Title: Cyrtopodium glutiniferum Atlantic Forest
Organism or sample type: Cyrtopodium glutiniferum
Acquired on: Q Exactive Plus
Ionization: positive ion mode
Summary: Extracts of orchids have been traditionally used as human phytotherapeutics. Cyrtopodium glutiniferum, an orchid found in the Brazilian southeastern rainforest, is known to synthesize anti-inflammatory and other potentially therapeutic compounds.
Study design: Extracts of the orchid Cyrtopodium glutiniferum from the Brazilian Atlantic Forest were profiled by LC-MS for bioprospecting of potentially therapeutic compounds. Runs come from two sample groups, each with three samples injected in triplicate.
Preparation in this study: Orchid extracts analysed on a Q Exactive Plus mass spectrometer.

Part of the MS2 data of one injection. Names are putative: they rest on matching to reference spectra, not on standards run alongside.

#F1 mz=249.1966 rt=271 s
72.0816  1.00 "C4H10N+"; 73.0849  0.04; 84.0815  0.12 "C5H10N+"; 98.0971  0.71 "C6H12N+"; 99.1003  0.06;
107.0497  0.51 "C7H7O+"; 115.1235  0.25 "C6H15N2+"; 144.1023  0.47; 249.1968  0.18 "precursor"
Identity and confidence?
C15H25N2O+; most likely C15H24N2O as [M+H]+. No structure assigned. Confidence 0.74.

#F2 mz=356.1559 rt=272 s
69.0344  0.35 "C4H5O+"; 70.0660  0.67; 81.0343  0.25 "C5H5O+"; 85.0292  1.00 "C4H5O2+"; 86.0972  0.16;
87.0084  0.43 "C3H3O3+"; 97.0292  0.30 "C5H5O2+"; 99.0448  0.24 "C5H7O2+"; 105.0189  0.74 "C3H5O4+"; 109.0290  0.32 "C6H5O2+";
127.0396  0.91 "C6H7O3+"; 137.0602  0.43 "C8H9O2+"; 145.0500  0.14 "C6H9O4+"; 159.0659  0.14 "C7H11O4+"; 161.0600  0.20 "C10H9O2+";
203.0704  0.21; 231.0506  0.28; 249.0619  0.14; 297.1124  0.12; 303.1083  0.61 "C13H19O8+";
304.1118  0.13; 321.1188  0.25
What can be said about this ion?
Composition C13H26NO10+; not identified further. May be an in-source fragment. Confidence 1.00.

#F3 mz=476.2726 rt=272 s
70.0659  0.11 "C4H8N+"; 72.0817  0.20 "C4H10N+"; 74.0608  0.19 "C3H8NO+"; 86.0972  0.80 "C5H12N+"; 101.0714  0.13 "C4H9N2O+";
145.0976  0.74 "C6H13N2O2+"; 157.1337  0.23 "C8H17N2O+"; 173.0927  1.00 "C7H13N2O3+"; 185.1293  0.08 "C9H17N2O2+"; 233.1502  0.12 "C10H21N2O4+";
244.1297  0.48 "C10H18N3O4+"; 245.1346  0.04; 329.2182  0.15; 357.2137  0.45; 358.2170  0.11;
458.2647  0.04 "C20H36N5O7+"; 476.2776  0.18 "precursor"
What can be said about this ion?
C20H38N5O8+; most likely C20H37N5O8 as [M+H]+. No structure assigned. Confidence 0.94.

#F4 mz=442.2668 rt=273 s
70.0660  1.00 "C4H8N+"; 72.0816  0.11 "C4H10N+"; 86.0972  0.24 "C5H12N+"; 133.0612  0.08 "C4H9N2O3+"; 185.1646  0.05;
213.0876  0.09 "C9H13N2O4+"; 230.1142  1.00 "C9H16N3O4+"; 231.1178  0.11; 245.1141  0.14 "C10H17N2O5+"; 442.2681  0.05 "precursor"
What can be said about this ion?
C20H36N5O6+; most likely C20H35N5O6 as [M+H]+. No structure assigned. Confidence 0.99.
Possible structures for C20H35N5O6 [M+H]+ (probability): CC(C)CC(N)C(=O)NC(C(=O)N1CCCC1C(=O)NC(CC(N)=O)C(=O)O)C(C)C (in silico), p=0.07; CCC(C)C(N)C(=O)NC(C(=O)N1CCCC1C(=O)NC(CC(N)=O)C(=O)O)C(C)C (in silico), p=0.04; something else, p=0.89

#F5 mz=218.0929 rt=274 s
81.0455  0.35 "C4H5N2+"; 112.0763  0.04; 113.0351  0.03 "C4H5N2O2+"; 120.0447  0.02 "C7H6NO+"; 123.0557  0.02 "C6H7N2O+";
138.0554  0.47 "C7H8NO2+"; 139.0589  0.05; 150.0556  0.04 "C8H8NO2+"; 158.0816  0.02; 173.0712  0.03 "C10H9N2O+";
176.0926  0.03; 200.0824  0.17 "C11H10N3O+"; 201.0857  0.02; 203.0947  0.05; 218.0929  1.00 "precursor"
What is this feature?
C11H12N3O2+; most likely C11H11N3O2 as [M+H]+. No structure assigned. Confidence 0.99.

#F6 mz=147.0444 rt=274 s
65.0394  0.02 "C5H5+"; 79.0550  0.01; 81.0342  0.01 "C5H5O+"; 84.0452  0.03; 84.0815  0.01;
91.0550  0.20 "C7H7+"; 92.0583  0.02; 102.0557  0.02; 102.0920  0.02; 105.0343  0.01 "C7H5O+";
105.0705  0.03; 106.0658  0.02; 107.0498  0.03; 119.0498  0.10 "C8H7O+"; 119.0861  0.04;
120.0451  0.02; 120.0532  0.01; 120.0814  0.02; 147.0446  1.00 "precursor"
What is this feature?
Composition C9H7O2+; not identified further. Confidence 1.00.

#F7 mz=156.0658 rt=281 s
67.0552  0.16 "C5H7+"; 69.0344  0.12 "C4H5O+"; 70.0296  0.20 "C3H4NO+"; 70.0660  0.50 "C4H8N+"; 82.0660  0.11 "C5H8N+";
87.0448  0.51 "C4H7O2+"; 93.0706  0.11; 95.0862  0.10; 97.0655  0.14 "C6H9O+"; 110.0604  0.32 "C6H8NO+";
110.0717  0.13; 111.0446  0.06 "C6H7O2+"; 111.0812  0.11; 115.0873  0.06; 129.0703  0.12;
130.0658  0.16; 138.0554  1.00 "C7H8NO2+"; 138.0917  0.09; 139.0590  0.15; 139.0755  0.15;
139.0868  0.10; 156.0666  0.20 "precursor"
Best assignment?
C7H10NO3+; most likely C7H9NO3 as [M+H]+. No structure assigned. Confidence 0.91.

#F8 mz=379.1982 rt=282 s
56.0502  0.05 "C3H6N+"; 70.0660  0.80 "C4H8N+"; 72.0816  0.58 "C4H10N+"; 74.0609  0.07 "C3H8NO+"; 84.0449  0.04 "C4H6NO+";
84.0813  0.04 "C5H10N+"; 110.0719  0.05 "C5H8N3+"; 120.0814  1.00 "C8H10N+"; 121.0850  0.09; 133.0613  0.28 "C4H9N2O3+";
154.1232  0.16 "C9H16NO+"; 171.1134  0.13 "C8H15N2O2+"; 172.1340  0.09 "C9H18NO2+"; 199.1083  0.10 "C9H15N2O3+"; 219.1500  0.25 "C13H19N2O+";
247.1449  0.37 "C14H19N2O2+"; 248.1481  0.08; 279.1347  0.23 "C14H19N2O4+"; 280.1297  0.09; 326.1599  0.05;
362.1819  0.19; 379.1992  0.09 "precursor"
Identity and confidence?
C18H27N4O5+; most likely C18H26N4O5 as [M+H]+. No structure assigned. Confidence 1.00.
Possible structures for C18H26N4O5 [M+H]+ (probability): Val-Phe-Asn, CC(C)C(N)C(=O)NC(Cc1ccccc1)C(=O)NC(CC(N)=O)C(=O)O, p=0.46; something else, p=0.54

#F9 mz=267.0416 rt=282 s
73.0292  0.24 "C3H5O2+"; 74.0244  0.40 "C2H4NO2+"; 84.0813  0.17 "C5H10N+"; 87.0449  0.21 "C4H7O2+"; 101.0239  0.32 "C4H5O3+";
105.0705  0.80 "C8H9+"; 106.0737  0.20; 107.0497  0.21 "C7H7O+"; 121.0654  0.35 "C8H9O+"; 122.0690  0.28;
122.0969  0.61 "C8H12N+"; 133.0654  0.28 "C9H9O+"; 136.0620  0.20 "C4H10NO4+"; 137.0604  0.27 "C8H9O2+"; 151.0757  0.47;
164.0709  0.24 "C9H10NO2+"; 168.1019  0.40; 204.1023  0.20; 222.1124  0.42; 232.0972  0.20;
250.1081  0.80; 267.0421  1.00 "precursor"
What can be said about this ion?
C9H12N2NaO4S+; most likely C9H12N2O4S as [M+Na]+. No structure assigned. Another ion of the same compound would help confirm this. Confidence 0.90.

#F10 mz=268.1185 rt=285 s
70.0661  0.21 "C4H8N+"; 74.0244  0.28 "C2H4NO2+"; 79.0550  0.22 "C6H7+"; 84.0817  0.19 "C5H10N+"; 101.0239  0.24 "C4H5O3+";
105.0706  0.53 "C8H9+"; 107.0499  0.85 "C7H7O+"; 111.0447  0.20 "C6H7O2+"; 121.0292  0.19 "C7H5O2+"; 121.0653  0.16 "C8H9O+";
122.0973  0.42 "C8H12N+"; 123.0447  0.20 "C7H7O2+"; 130.0657  1.00 "C9H8N+"; 133.0658  0.20 "C9H9O+"; 137.0601  0.40 "C8H9O2+";
151.0756  0.24 "C9H11O2+"; 168.1026  0.31 "C9H14NO2+"; 222.1125  0.20; 240.1024  0.16; 250.1085  0.41 "C13H16NO4+";
251.1031  0.24; 268.1198  0.40 "precursor"
Best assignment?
C13H18NO5+; most likely C13H17NO5 as [M+H]+. No structure assigned. Confidence 0.94.

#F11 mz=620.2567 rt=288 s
72.0814  0.04; 86.0971  0.07; 95.0499  0.29 "C6H7O+"; 123.0446  0.57 "C7H7O2+"; 131.0495  0.16 "C9H7O+";
133.0285  0.05 "C8H5O2+"; 137.0601  0.05 "C8H9O2+"; 140.0469  0.06; 155.0706  0.36 "C8H11O3+"; 163.0755  0.14 "C10H11O2+";
167.0711  0.41 "C9H11O3+"; 179.0706  0.12 "C10H11O3+"; 183.0658  1.00 "C9H11O4+"; 195.0659  0.12 "C10H11O4+"; 225.0765  0.45 "C11H13O5+";
243.0877  0.24 "C11H15O6+"
Annotation?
C27H42NO15+; most likely C27H38O15 as [M+NH4]+. No structure assigned. Confidence 0.99.
Possible structures for C27H38O15 [M+NH4]+ (probability): COc1cc(C(O)C(CO)Oc2c(OC)cc(C(O)C(O)CO)cc2OC)ccc1OC1OC(CO)C(O)C(O)C1O (in silico), p=0.09; COc1cc(C(OC2OC(CO)C(O)C(O)C2O)C(CO)Oc2c(OC)cc(C(O)C(O)CO)cc2OC)ccc1O (in silico), p=0.05; something else, p=0.86

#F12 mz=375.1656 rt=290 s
69.0342  0.04 "C4H5O+"; 72.0816  0.05; 85.0292  0.12 "C4H5O2+"; 86.0973  0.05; 95.0863  0.09 "C7H11+";
97.0291  0.05 "C5H5O2+"; 123.0447  0.53 "C7H7O2+"; 124.0481  0.06; 149.0968  0.04 "C10H13O+"; 177.0916  0.08 "C11H13O2+";
195.1022  0.33 "C11H15O3+"; 196.1060  0.05; 213.1126  1.00 "C11H17O4+"; 214.1163  0.17; 299.0939  0.06;
329.1034  0.12; 330.1071  0.05; 375.1661  0.14 "precursor"
What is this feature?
C17H27O9+; most likely C17H26O9 as [M+H]+. No structure assigned. Confidence 0.96.

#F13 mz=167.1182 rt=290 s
70.0661  0.06 "C4H8N+"; 72.0816  1.00 "C4H10N+"; 73.0850  0.06; 79.0550  0.10 "C6H7+"; 80.0503  0.13 "C5H6N+";
84.9605  0.06; 93.0707  0.08 "C7H9+"; 107.0861  0.11 "C8H11+"; 108.0450  0.28 "C6H6NO+"; 121.0765  0.06 "C7H9N2+";
121.1019  0.06; 122.0607  0.13 "C7H8NO+"; 122.0970  0.82 "C8H12N+"; 123.0446  0.08; 123.1005  0.11;
126.0556  0.19; 139.1232  0.16 "C8H15N2+"; 140.0346  0.07; 149.0714  0.08; 150.0555  0.11;
150.0918  0.51 "C9H12NO+"; 167.1184  0.23 "precursor"
Best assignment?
C9H15N2O+; most likely C9H14N2O as [M+H]+. No structure assigned. Confidence 0.78.

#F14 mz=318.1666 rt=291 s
70.0658  0.07 "C4H8N+"; 85.0290  0.06 "C4H5O2+"; 86.0972  0.80 "C5H12N+"; 88.0400  0.28 "C3H6NO2+"; 96.0450  0.06 "C5H6NO+";
99.0560  0.18 "C4H7N2O+"; 114.0553  0.12 "C5H8NO2+"; 124.0397  0.09 "C6H6NO2+"; 125.0479  0.14 "C6H7NO2+•"; 132.1024  0.52 "C6H14NO2+";
141.0661  0.24 "C6H9N2O2+"; 142.0502  0.06 "C6H8NO3+"; 159.0769  1.00 "C6H11N2O3+"; 160.0803  0.08; 187.0720  0.90 "C7H11N2O4+";
188.0758  0.11; 194.1189  0.07 "C11H16NO2+"; 203.1394  0.08 "C9H19N2O3+"; 215.0819  0.06 "C12H11N2O2+"; 272.1481  0.08;
300.1450  0.20; 301.1185  0.07
What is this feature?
C13H24N3O6+; most likely C13H23N3O6 as [M+H]+. No structure assigned. Confidence 0.96.
Possible structures for C13H23N3O6 [M+H]+ (probability): Asp-Ala-Leu, CC(C)CC(NC(=O)C(C)NC(=O)C(N)CC(=O)O)C(=O)O, p=0.18; Asp-Ala-Ile, CCC(C)C(NC(=O)C(C)NC(=O)C(N)CC(=O)O)C(=O)O, p=0.11; something else, p=0.71

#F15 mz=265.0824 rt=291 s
69.0342  0.04 "C4H5O+"; 81.0341  0.05 "C5H5O+"; 97.0292  0.11 "C5H5O2+"; 105.0706  0.08 "C8H9+"; 123.0446  0.17 "C7H7O2+";
127.0395  0.05 "C6H7O3+"; 135.0447  0.04 "C8H7O2+"; 137.0601  0.09 "C8H9O2+"; 140.0709  0.04 "C7H10NO2+"; 164.0714  0.04 "C9H10NO2+";
173.0717  0.04 "C10H9N2O+"; 174.0549  0.04; 175.0878  0.04 "C10H11N2O+"; 176.0710  0.11 "C10H10NO2+"; 201.0665  0.23 "C11H9N2O2+";
206.0818  0.07 "C11H12NO3+"; 219.0773  0.12 "C11H11N2O3+"; 220.0614  0.04 "C11H10NO4+"; 221.0929  0.04 "C11H13N2O3+"; 229.0616  0.06 "C12H9N2O3+";
247.0721  0.33 "C12H11N2O4+"; 265.0829  1.00 "precursor"
What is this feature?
Composition C12H13N2O5+; not identified further. Confidence 0.99.

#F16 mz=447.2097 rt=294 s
60.0453  0.18 "C2H6NO+"; 72.0816  1.00 "C4H10N+"; 73.0850  0.04; 86.0608  0.04 "C4H8NO+"; 107.0499  0.04 "C7H7O+";
114.0555  0.06 "C5H8NO2+"; 148.0609  0.11 "C5H10NO4+"; 159.1132  0.23 "C7H15N2O2+"; 183.0771  0.11 "C8H11N2O3+"; 187.1081  0.05 "C8H15N2O3+";
201.0867  0.06; 247.1298  0.09 "C10H19N2O5+"; 254.1502  0.08; 272.1609  0.08; 282.1458  0.25 "C13H20N3O4+";
283.1491  0.06; 300.1563  0.22 "C13H22N3O5+"; 334.1626  0.04 "C13H24N3O7+"
Annotation?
C18H31N4O9+; most likely C18H30N4O9 as [M+H]+. No structure assigned. Likely class: Carboxylic acids and derivatives. Confidence 1.00.
Possible structures for C18H30N4O9 [M+H]+ (probability): CC(=O)NC(C)C(=O)NC(CO)C(=O)NC(C(=O)NC(CCC(=O)O)C(=O)O)C(C)C (in silico), p=0.14; something else, p=0.86

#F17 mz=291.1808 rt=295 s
58.0659  0.14; 67.0549  0.14 "C5H7+"; 69.0343  0.50 "C4H5O+"; 81.0343  0.57 "C5H5O+"; 81.0705  0.12 "C6H9+";
85.0292  0.40 "C4H5O2+"; 86.0609  0.49; 87.0085  0.21 "C3H3O3+"; 93.0704  0.13 "C7H9+"; 95.0863  0.19 "C7H11+";
97.0289  0.13 "C5H5O2+"; 99.0448  0.24 "C5H7O2+"; 107.0498  0.15 "C7H7O+"; 109.0291  0.47 "C6H5O2+"; 127.0395  1.00 "C6H7O3+";
132.0660  0.64; 229.1340  0.15; 231.0496  0.14; 237.1506  0.22 "C14H21O3+"; 245.1500  0.23;
255.1594  0.22; 273.1707  0.12 "C14H25O5+"
Best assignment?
C14H27O6+; most likely C14H26O6 as [M+H]+. No structure assigned. Confidence 0.94.

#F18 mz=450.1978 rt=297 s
70.0659  0.06; 72.0815  0.06; 84.0814  0.05; 85.0291  0.11 "C4H5O2+"; 107.0498  1.00 "C7H7O+";
123.0445  0.14 "C7H7O2+"; 127.0399  0.05 "C6H7O3+"; 137.0600  0.20 "C8H9O2+"; 221.1288  0.16; 253.0733  0.06;
366.2027  0.17
Identity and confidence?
C19H32NO11+; most likely C19H28O11 as [M+NH4]+. No structure assigned. Confidence 0.96.

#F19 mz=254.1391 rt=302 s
67.0551  0.07 "C5H7+"; 81.0342  0.07 "C5H5O+"; 84.0814  0.05 "C5H10N+"; 85.0293  0.08 "C4H5O2+"; 86.0972  0.65 "C5H12N+";
95.0861  0.05 "C7H11+"; 98.0609  0.15 "C5H8NO+"; 98.9850  0.14; 107.0495  0.05 "C7H7O+"; 123.0447  1.00 "C7H7O2+";
124.0478  0.09; 127.0393  0.06 "C6H7O3+"; 132.1026  0.59 "C6H14NO2+"; 137.0602  0.07 "C8H9O2+"; 148.0758  0.06 "C9H10NO+";
166.0869  0.07 "C9H12NO2+"; 176.0708  0.06 "C10H10NO2+"; 194.0819  0.15 "C10H12NO3+"; 208.0975  0.06 "C11H14NO3+"; 209.1293  0.08;
212.0931  0.10 "C10H14NO4+"; 236.0920  0.08
Which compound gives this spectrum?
C13H20NO4+; most likely C13H19NO4 as [M+H]+. No structure assigned. Likely class: Carboxylic acids and derivatives. Confidence 0.99.

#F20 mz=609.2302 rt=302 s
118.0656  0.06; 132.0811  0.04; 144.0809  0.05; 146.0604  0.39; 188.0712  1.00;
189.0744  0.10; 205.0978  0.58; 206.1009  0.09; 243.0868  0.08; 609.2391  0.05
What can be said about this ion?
Unassigned.

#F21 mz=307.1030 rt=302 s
69.0343  0.32 "C4H5O+"; 70.0659  0.10; 71.0863  0.19 "C5H11+"; 81.0343  0.27 "C5H5O+"; 85.0291  0.80 "C4H5O2+";
86.0971  0.16; 97.0292  0.26 "C5H5O2+"; 99.0448  0.44 "C5H7O2+"; 103.0397  0.77 "C4H7O3+"; 107.0498  0.17 "C7H7O+";
109.0289  0.16 "C6H5O2+"; 114.0556  0.10; 127.0397  1.00 "C6H7O3+"; 137.0604  0.19 "C8H9O2+"; 145.0501  0.35 "C6H9O4+";
149.0241  0.25 "C8H5O3+"; 163.0606  0.14 "C6H11O5+"; 187.0603  0.12 "C8H11O5+"; 200.0710  0.17; 205.0710  0.12 "C8H13O6+";
272.1502  0.29; 290.1612  0.39
What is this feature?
Precursor ion composition C12H19O9+; no structure assigned.

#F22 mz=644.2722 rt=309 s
56.0504  0.08 "C3H6N+"; 83.0611  0.04 "C4H7N2+"; 84.0451  0.05 "C4H6NO+"; 86.0972  0.31 "C5H12N+"; 95.0612  0.05 "C5H7N2+";
102.0557  0.07 "C4H8NO2+"; 104.0536  0.11 "C4H10NS+"; 110.0719  0.90 "C5H8N3+"; 111.0753  0.04; 156.0772  0.74 "C6H10N3O2+";
157.0817  0.05; 167.0820  0.22 "C8H11N2O2+"; 185.0928  0.26 "C8H13N2O3+"; 225.0995  0.05 "C9H13N4O3+"; 233.0962  0.16 "C9H17N2O3S+";
236.0674  0.05 "C10H10N3O4+"; 253.0938  0.17; 271.1046  0.18; 384.1885  0.04; 626.2627  0.16 "C26H40N7O9S+";
627.2700  0.04; 644.2729  1.00 "precursor"
What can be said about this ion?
C26H42N7O10S+; most likely C26H41N7O10S as [M+H]+. No structure assigned. Likely class: Carboxylic acids and derivatives. Confidence 0.99.

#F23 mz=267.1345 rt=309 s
56.0504  0.09 "C3H6N+"; 74.0609  1.00 "C3H8NO+"; 75.0642  0.04; 120.0813  0.44 "C8H10N+ phenylalanine immonium"; 121.0848  0.05;
136.0621  0.10; 166.0868  0.39 "C9H12NO2+ (piece *NC(Cc1ccccc1)C(=O)O)"; 167.0904  0.05; 221.1293  0.06 "C12H17N2O2+"; 249.1241  0.07 "C13H17N2O3+";
267.1348  0.20 "precursor"
Best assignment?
Neutral formula C13H18N2O4 ([M+H]+); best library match H-Thr-Phe-OH, SMILES CC(O)C(N)C(=O)NC(Cc1ccccc1)C(=O)O.

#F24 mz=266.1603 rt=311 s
56.0504  0.09; 69.0708  0.06 "C5H9+"; 74.0609  1.00; 85.0291  0.06 "C4H5O2+"; 120.0813  0.36;
145.0498  0.05 "C6H9O4+"; 166.0868  0.44 "C9H12NO2+"; 221.1298  0.08; 249.1242  0.06
What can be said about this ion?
Composition C11H24NO6+; not identified further. Confidence 0.95.

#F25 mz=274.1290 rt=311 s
69.0343  0.20 "C4H5O+"; 70.0658  0.18; 85.0292  1.00 "C4H5O2+"; 97.0292  0.31 "C5H5O2+"; 98.0606  0.14;
99.0560  0.33; 100.0398  0.15; 107.0498  0.60 "C7H7O+"; 116.0713  0.09; 123.0447  0.61 "C7H7O2+";
127.0396  0.32 "C6H7O3+"; 137.0601  0.15 "C8H9O2+"; 145.0502  0.33 "C6H9O4+"; 149.0601  0.15 "C9H9O2+"; 169.0977  0.28;
177.0554  0.34 "C10H9O3+"; 180.0867  0.22 "C6H14NO5+"; 193.0498  0.31 "C10H9O4+"; 211.0605  0.21 "C10H11O5+"; 221.0448  0.20;
229.0856  0.08; 239.0557  0.29
Which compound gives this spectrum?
Composition C12H20NO6+; not identified further. Confidence 1.00.
